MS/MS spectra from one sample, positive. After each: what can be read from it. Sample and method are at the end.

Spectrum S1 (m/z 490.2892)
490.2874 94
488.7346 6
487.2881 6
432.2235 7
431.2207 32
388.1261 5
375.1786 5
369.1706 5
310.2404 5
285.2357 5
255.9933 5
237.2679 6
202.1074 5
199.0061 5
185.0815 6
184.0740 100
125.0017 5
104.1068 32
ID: Peaks explained: 202.1074 C9H16NO4+, 185.0815 C9H13O4+, 104.1068 C5H14NO+. The ion is C22H46NNaO7P+. Confidence 1.00. It comes off at 6.6 min.

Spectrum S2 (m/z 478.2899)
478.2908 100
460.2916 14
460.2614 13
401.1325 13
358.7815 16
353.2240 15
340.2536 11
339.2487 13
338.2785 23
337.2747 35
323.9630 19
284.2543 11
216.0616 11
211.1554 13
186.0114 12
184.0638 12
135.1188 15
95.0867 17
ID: Main product ions: 353.2240 C20H34O3P+, 337.2747 C21H37O3+, 216.0616 C5H15NO6P+. Level 3: LPE 18:2 | C23H44NO7P | [M+H]+. It comes off at 7.2 min.

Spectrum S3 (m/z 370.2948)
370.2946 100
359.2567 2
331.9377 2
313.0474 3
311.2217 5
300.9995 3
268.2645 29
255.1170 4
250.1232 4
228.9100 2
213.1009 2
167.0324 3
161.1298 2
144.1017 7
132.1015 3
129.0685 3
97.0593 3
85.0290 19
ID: Fragment formulas: 268.2645 C17H34NO+, 144.1017 C7H14NO2+, 85.0290 C4H5O2+. Fragments are those of a acylcarnitine. Mass fits CAR 14:1, C21H39NO4, as [M+H]+. It comes off at 6.5 min.

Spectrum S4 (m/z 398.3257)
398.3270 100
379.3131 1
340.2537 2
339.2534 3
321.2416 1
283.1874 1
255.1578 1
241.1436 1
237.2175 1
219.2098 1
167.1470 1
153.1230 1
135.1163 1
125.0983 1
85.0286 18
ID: Assigned ions: 339.2534 C20H35O4+, 219.2098 C16H27+, 85.0286 C4H5O2+. Likely formula C23H44NO4 ([M]+, ion C23H44NO4+). Class: Fatty Acyls. Confidence 0.96. It comes off at 7.3 min.

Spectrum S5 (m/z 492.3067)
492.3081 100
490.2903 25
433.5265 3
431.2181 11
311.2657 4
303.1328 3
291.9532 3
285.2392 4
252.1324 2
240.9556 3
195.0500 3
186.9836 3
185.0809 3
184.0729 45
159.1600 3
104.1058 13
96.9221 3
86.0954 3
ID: LPC 16:2, C24H46NO7P, [M+H]+; lysophosphatidylcholine by its class-specific fragments. It comes off at 6.6 min.

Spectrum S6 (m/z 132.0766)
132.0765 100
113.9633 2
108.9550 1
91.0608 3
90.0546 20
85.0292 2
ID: Likely formula C4H9N3O2 ([M+H]+, ion C4H10N3O2+). Class: Carboxylic acids and derivatives. Confidence 0.98. It comes off at 0.7 min.
Structure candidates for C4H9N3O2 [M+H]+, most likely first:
  Creatine, CN(CC(=O)O)C(=N)N (0.41)
  2-carbamimidamidopropanoic acid, CC(NC(=N)N)C(=O)O (0.06)
  something else (0.53)

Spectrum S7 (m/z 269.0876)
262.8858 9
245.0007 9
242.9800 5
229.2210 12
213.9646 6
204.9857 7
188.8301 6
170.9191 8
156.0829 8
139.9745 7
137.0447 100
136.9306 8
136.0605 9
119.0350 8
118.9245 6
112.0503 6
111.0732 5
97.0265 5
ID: Likely formula C10H12N4O5 ([M+H]+, ion C10H13N4O5+). Confidence 0.91. It comes off at 0.5 min.
Structure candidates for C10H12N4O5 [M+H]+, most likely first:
  Allopurinol riboside, OCC1OC(n2ncc3c(O)ncnc32)C(O)C1O (0.29)
  O=C1N=CN=C2C1C=NN2C1OC(CO)C(O)C1O (0.05)
  Inosine, O=c1nc[nH]c2c1ncn2C1OC(CO)C(O)C1O (0.03)
  something else (0.63)

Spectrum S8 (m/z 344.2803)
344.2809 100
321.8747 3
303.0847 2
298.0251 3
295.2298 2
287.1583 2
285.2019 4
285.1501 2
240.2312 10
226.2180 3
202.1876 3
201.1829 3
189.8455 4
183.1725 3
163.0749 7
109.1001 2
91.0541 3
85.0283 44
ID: Fragments: 240.2312 C15H30NO+, 163.0749 C10H11O2+, 91.0541 C7H7+, 85.0283 C4H5O2+. The ion is C19H38NO4+. Confidence 0.98. It comes off at 6.0 min.

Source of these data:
Instrument: maXis
This injection: run type: pooled QC
Dataset: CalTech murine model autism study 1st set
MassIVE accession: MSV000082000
